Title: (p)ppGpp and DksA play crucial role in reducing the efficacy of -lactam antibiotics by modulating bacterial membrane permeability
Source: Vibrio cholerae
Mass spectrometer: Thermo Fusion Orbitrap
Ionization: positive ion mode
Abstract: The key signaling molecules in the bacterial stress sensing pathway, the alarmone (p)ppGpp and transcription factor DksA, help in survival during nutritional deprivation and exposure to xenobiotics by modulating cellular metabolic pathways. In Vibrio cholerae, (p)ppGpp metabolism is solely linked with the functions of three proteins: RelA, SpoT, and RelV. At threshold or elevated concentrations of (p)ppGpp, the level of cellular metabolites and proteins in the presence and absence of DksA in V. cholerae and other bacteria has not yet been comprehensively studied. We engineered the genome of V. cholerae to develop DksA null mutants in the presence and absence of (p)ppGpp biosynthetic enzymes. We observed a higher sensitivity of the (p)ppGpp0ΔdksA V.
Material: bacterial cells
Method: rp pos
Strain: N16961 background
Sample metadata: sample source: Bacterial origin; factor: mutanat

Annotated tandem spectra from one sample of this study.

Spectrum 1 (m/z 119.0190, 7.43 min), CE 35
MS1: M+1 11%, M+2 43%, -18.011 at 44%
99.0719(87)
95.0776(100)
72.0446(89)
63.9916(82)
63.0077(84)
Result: No annotation.

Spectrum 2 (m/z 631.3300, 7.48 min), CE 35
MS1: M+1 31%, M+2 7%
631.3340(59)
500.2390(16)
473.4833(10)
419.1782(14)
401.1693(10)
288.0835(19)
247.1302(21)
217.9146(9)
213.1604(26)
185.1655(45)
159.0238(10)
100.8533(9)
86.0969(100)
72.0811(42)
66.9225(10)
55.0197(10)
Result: Fragments: 213.1604 C11H21N2O2+, 185.1655 C10H21N2O+, 86.0969 C5H12N+, 72.0811 C4H10N+. Likely formula C27H46N6O11 ([M+H]+, ion C27H47N6O11+). Class: Carboxylic acids and derivatives.

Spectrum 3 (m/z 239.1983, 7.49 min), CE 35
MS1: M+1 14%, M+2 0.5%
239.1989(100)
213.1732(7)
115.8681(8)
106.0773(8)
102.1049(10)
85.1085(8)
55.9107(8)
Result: No confident match or formula.

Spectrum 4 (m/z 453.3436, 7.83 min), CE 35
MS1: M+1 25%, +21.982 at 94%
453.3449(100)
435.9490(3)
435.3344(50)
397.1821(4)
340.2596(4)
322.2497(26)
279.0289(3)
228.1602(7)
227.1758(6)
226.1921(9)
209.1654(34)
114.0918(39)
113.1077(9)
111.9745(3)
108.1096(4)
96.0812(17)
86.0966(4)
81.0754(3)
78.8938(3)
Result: Fragments: 435.3344 C24H43N4O3+, 114.0918 C6H12NO+. The ion is C24H45N4O4+. Class: Lactams.

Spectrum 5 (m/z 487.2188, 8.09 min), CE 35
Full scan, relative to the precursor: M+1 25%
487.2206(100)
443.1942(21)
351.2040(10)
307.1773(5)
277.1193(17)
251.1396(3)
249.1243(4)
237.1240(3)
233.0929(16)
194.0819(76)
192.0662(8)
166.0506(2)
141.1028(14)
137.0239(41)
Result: Likely formula C24H30N4O7 ([M+H]+, ion C24H31N4O7+). Class: Benzene and substituted derivatives.
Possible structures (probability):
CC1OC(c2cccc(O)c2O)=NC1C(=O)NCCCNCCCNC(=O)c1cccc(O)c1O as [M+H]+ (in silico), p=19%
CC(O)C(NC(=O)c1cccc(O)c1O)C(=O)NCCCNCCCNC(=O)c1cccc(O)c1O as [M+H-H2O]+, p=6%
none of these, p=75%

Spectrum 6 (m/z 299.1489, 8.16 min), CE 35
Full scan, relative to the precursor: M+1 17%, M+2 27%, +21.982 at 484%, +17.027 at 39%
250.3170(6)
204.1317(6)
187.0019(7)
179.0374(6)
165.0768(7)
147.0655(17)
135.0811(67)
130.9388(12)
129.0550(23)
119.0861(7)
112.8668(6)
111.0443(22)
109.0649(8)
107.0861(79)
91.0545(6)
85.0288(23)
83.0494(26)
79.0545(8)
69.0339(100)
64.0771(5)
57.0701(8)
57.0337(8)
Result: Fragments: 135.0811 C9H11O+, 107.0861 C8H11+, 69.0339 C4H5O+. Likely formula C15H22O6 ([M+H]+, ion C15H23O6+).
Possible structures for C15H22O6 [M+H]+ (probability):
Cc1ccc(C2OCC(O)C(C(O)C(O)CO)O2)cc1C, p=14%
Cc1ccc(C2OC(CO)C(O)C(C(O)CO)O2)cc1C, p=11%
Cc1ccc(C2OCC(O)C(C(O)C(O)CO)O2)c(C)c1, p=5%
none of these, p=70%

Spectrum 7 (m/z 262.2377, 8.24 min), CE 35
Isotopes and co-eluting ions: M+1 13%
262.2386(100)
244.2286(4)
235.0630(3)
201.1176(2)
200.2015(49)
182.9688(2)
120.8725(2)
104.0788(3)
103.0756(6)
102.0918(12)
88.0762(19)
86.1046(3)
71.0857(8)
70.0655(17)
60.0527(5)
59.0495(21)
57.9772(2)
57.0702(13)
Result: Assigned ions: 200.2015 C12H26NO+, 88.0762 C4H10NO+, 70.0655 C4H8N+, 59.0495 C3H7O+. The ion is C14H32NO3+.

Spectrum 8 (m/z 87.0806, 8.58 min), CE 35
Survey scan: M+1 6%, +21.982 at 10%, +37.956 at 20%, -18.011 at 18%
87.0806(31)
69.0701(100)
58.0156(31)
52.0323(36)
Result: The ion is C5H11O+.
Possible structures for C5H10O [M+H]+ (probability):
Cyclopentanol, OC1CCCC1, p=33%
2-methyl-3-buten-2-ol, C=CC(C)(C)O, p=7%
2-Methyltetrahydrofuran, CC1CCCO1, p=4%
none of these, p=56%

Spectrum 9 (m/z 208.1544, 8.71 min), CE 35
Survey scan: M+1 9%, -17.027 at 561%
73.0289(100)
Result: The ion is C9H22NO4+. Class: Carboxylic acids and derivatives.

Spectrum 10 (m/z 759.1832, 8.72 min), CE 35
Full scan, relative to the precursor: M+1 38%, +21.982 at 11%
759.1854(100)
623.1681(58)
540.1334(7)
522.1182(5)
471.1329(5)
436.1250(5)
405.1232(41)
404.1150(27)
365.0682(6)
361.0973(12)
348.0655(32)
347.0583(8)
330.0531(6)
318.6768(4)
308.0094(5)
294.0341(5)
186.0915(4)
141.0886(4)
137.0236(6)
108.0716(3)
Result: Unassigned.

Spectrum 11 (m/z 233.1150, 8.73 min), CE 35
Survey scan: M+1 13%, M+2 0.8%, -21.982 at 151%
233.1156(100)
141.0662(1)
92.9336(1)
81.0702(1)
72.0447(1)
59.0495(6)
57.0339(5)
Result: The ion is C12H18NaO3+. This ion alone may not settle the call.

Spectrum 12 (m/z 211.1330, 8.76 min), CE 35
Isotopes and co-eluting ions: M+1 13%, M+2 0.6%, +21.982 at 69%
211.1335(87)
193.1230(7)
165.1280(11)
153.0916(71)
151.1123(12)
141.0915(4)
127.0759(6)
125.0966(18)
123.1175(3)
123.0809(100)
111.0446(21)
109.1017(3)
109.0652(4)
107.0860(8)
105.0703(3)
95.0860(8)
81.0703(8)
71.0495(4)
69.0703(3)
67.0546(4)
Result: Main product ions: 165.1280 C11H17O+, 153.0916 C9H13O2+, 151.1123 C10H15O+, 125.0966 C8H13O+, 123.0809 C8H11O+, 111.0446 C6H7O2+. Likely formula C12H18O3 ([M+H]+, ion C12H19O3+).

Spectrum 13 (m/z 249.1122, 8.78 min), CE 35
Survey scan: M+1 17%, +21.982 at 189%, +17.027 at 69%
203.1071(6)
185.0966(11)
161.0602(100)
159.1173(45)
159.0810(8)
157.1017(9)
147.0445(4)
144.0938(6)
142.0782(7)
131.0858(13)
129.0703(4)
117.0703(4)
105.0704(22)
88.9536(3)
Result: Assigned ions: 161.0602 C10H9O2+, 159.1173 C12H15+, 105.0704 C8H9+. Likely formula C14H16O4 ([M+H]+, ion C14H17O4+).

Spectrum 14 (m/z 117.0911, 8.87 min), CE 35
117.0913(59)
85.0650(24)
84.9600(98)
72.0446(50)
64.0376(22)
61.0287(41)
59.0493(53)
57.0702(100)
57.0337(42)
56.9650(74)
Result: Peaks explained: 59.0493 C3H7O+, 57.0702 C4H9+, 57.0337 C3H5O+. The ion is C6H13O2+.

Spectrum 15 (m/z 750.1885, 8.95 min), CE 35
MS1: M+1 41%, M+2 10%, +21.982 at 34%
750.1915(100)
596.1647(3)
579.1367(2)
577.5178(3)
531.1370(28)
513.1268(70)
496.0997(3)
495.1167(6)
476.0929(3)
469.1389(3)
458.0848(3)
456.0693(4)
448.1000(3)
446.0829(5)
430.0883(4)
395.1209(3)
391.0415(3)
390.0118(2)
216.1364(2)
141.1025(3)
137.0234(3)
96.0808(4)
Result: No annotation.

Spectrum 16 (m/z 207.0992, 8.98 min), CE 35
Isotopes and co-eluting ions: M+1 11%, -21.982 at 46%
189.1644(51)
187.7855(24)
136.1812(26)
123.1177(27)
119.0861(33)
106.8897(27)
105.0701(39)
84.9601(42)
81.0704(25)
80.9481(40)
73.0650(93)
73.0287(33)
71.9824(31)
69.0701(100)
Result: The ion is C10H16NaO3+. This ion alone may not settle the call.

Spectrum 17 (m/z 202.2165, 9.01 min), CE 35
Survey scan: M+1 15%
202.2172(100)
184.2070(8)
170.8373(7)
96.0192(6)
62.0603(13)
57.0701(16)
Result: Peaks explained: 184.2070 C12H26N+, 62.0603 C2H8NO+, 57.0701 C4H9+. The ion is C12H28NO+.
Possible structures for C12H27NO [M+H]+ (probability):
2-(8-methylnonylamino)ethanol, CC(C)CCCCCCCNCCO, p=12%
2-(8-methylnonoxy)ethanamine, CC(C)CCCCCCCOCCN, p=4%
none of these, p=84%

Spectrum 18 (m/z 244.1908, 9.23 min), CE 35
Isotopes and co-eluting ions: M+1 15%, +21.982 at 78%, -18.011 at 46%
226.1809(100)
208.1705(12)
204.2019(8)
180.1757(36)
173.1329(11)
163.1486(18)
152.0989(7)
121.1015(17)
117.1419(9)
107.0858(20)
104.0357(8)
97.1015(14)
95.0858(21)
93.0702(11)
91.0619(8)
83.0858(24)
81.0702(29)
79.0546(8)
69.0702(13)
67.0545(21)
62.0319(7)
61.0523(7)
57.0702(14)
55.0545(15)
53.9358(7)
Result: Main product ions: 226.1809 C13H24NO2+, 180.1757 C12H22N+, 95.0858 C7H11+, 83.0858 C6H11+, 81.0702 C6H9+, 67.0545 C5H7+. Likely formula C13H25NO3 ([M+H]+, ion C13H26NO3+). Class: Fatty Acyls.
Possible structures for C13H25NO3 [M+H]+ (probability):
13-amino-13-oxotridecanoic acid, NC(=O)CCCCCCCCCCCC(=O)O (in silico), p=21%
none of these, p=79%
